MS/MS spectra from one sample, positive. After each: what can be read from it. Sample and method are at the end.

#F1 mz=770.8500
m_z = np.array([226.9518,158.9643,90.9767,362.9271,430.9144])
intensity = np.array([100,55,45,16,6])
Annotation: No confident match or formula. Observed at 11.8 min.

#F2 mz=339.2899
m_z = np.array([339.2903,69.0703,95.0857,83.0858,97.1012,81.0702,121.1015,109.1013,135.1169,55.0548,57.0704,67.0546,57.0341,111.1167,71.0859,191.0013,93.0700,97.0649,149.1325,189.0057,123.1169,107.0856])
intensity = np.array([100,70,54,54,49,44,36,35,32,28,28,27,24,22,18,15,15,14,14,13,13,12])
ann = ["C21H39O3+ (precursor)","C5H9+","C7H11+","C6H11+","C7H13+","C6H9+","C9H13+","C8H13+","C10H15+","C4H7+","C4H9+","C5H7+","C3H5O+","C8H15+","C5H11+","","C7H9+","C6H9O+","C11H17+","","C9H15+","C8H11+"]
Annotation: Ion C21H39O3+, likely [M+H-H2O]+ of C21H40O4; structure open. Class: Glycerolipids. Observed at 8.4 min.

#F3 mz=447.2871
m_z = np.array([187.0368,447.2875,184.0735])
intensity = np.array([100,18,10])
ann = ["C9H8NaO3+","C28H40NaO3+ (precursor)",""]
Annotation: Ion formula C28H40NaO3+; adduct and structure open. Another ion of the same compound would help confirm this. Observed at 8.9 min.

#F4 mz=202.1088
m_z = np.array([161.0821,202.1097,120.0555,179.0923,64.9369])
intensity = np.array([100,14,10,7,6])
ann = ["C8H9N4+ loss of C2H3N","C10H12N5+ (precursor)","C6H6N3+ loss of C4H6N2","",""]
Annotation: Ion formula C10H12N5+; adduct and structure open. Observed at 11.7 min.

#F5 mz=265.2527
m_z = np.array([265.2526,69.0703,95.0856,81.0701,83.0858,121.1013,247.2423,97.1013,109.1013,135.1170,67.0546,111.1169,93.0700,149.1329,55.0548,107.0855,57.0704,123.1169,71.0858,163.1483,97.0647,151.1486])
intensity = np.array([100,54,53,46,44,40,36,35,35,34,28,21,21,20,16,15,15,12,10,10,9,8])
ann = ["C18H33O+ (precursor)","C5H9+","C7H11+","C6H9+","C6H11+","C9H13+","C18H31+ loss of H2O","C7H13+","C8H13+","C10H15+","C5H7+","C8H15+","C7H9+","C11H17+","C4H7+","C8H11+","C4H9+","C9H15+","C5H11+","C12H19+","C6H9O+","C11H19+"]
Annotation: FA 18:1, C18H34O2, [M+H-H2O]+ (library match). The chain is known only by its carbons and double bonds. Observed at 8.3 min.

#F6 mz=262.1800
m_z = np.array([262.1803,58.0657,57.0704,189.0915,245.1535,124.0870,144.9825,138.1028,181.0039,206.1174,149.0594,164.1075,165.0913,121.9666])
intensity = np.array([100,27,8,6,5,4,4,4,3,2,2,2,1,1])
ann = ["C16H24NO2+ (precursor)","C3H8N+","C4H9+","C12H13O2+ loss of C4H11N","C16H21O2+ loss of NH3","","","","","C12H16NO2+ loss of C4H8","C9H9O2+","C10H14NO+ loss of C6H10O","C10H13O2+ loss of C6H11N",""]
Annotation: Ion formula C16H24NO2+; adduct and structure open. Observed at 11.8 min.

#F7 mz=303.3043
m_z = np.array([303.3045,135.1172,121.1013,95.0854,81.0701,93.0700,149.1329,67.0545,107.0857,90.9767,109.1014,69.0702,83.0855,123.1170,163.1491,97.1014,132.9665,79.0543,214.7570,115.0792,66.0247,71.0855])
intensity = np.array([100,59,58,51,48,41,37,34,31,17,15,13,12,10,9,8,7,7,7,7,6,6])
ann = ["C22H39+ (precursor)","C10H15+","C9H13+","C7H11+","C6H9+","C7H9+","C11H17+","C5H7+","C8H11+","","C8H13+","C5H9+","C6H11+","C9H15+","C12H19+","C7H13+","","C6H7+","","","","C5H11+"]
Annotation: Ion formula C22H39+; adduct and structure open. May be an in-source fragment. Observed at 9.0 min.

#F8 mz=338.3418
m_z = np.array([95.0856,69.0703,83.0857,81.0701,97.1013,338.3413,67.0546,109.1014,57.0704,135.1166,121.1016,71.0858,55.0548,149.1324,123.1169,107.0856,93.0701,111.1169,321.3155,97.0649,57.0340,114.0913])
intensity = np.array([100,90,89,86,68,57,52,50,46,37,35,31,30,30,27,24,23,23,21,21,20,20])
ann = ["C7H11+","C5H9+","C6H11+","C6H9+","C7H13+","C22H44NO+ (precursor)","C5H7+","C8H13+","C4H9+","C10H15+","C9H13+","C5H11+","C4H7+","C11H17+","C9H15+","C8H11+","C7H9+","C8H15+","","C6H9O+","C3H5O+","C6H12NO+"]
Annotation: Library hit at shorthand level: FA 22:1 amide | C22H43NO | [M+H]+. Observed at 8.5 min.

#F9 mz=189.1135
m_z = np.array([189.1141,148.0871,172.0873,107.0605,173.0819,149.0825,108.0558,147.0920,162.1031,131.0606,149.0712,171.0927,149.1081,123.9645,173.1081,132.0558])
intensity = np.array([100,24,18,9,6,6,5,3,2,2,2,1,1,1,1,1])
ann = ["C10H13N4+ (precursor)","C8H10N3+ loss of C2H3N","C10H10N3+ loss of NH3","C6H7N2+ loss of C4H6N2","C9H9N4+ loss of CH4","C7H9N4+ loss of C3H4","C5H6N3+ loss of C5H7N","C9H11N2+ loss of CH2N2","C9H12N3+ loss of HCN","C8H7N2+ loss of C2H6N2","","","C9H13N2+ loss of CN2","","","C7H6N3+ loss of C3H7N"]
Annotation: Ion formula C10H13N4+; adduct and structure open. Observed at 11.8 min.

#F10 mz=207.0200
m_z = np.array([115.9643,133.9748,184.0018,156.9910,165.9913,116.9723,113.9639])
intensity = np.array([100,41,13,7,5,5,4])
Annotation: No annotation. Observed at 9.5 min.

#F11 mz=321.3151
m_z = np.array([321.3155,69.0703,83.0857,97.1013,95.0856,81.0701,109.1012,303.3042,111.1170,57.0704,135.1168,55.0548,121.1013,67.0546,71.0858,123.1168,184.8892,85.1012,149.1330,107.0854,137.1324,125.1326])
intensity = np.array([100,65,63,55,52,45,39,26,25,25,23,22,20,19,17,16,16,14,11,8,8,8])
ann = ["C22H41O+ (precursor)","C5H9+","C6H11+","C7H13+","C7H11+","C6H9+","C8H13+","C22H39+ loss of H2O","C8H15+","C4H9+","C10H15+","C4H7+","C9H13+","C5H7+","C5H11+","C9H15+","","C6H13+","C11H17+","C8H11+","C10H17+","C9H17+"]
Annotation: Ion formula C22H41O+; adduct and structure open. Observed at 9.0 min.

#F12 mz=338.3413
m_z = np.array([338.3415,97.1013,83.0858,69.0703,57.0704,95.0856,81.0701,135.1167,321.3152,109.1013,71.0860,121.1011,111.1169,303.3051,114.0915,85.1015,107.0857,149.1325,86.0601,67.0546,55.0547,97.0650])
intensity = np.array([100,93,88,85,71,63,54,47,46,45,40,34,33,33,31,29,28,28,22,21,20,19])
ann = ["C22H44NO+ (precursor)","C7H13+","C6H11+","C5H9+","C4H9+","C7H11+","C6H9+","C10H15+","C22H41O+ loss of NH3","C8H13+","C5H11+","C9H13+","C8H15+","C22H39+ loss of H2O + NH3","C6H12NO+","C6H13+","C8H11+","C11H17+","C4H8NO+","C5H7+","C4H7+","C6H9O+"]
Annotation: FA 22:1 amide, C22H43NO, [M+H]+ (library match). The chain is known only by its carbons and double bonds. Observed at 9.5 min.

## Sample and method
Source: Mus musculus
MS platform: Q Exactive
Study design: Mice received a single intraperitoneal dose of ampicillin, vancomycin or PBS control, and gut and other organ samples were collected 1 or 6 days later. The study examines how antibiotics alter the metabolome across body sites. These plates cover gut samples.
This injection: extract: methanol-water (1:1); material: stomach; method: reverse phase C18, positive ESI, Q Exactive
Title: ABX 3D Mouse Plates 1-16
Tags: 3DMouse
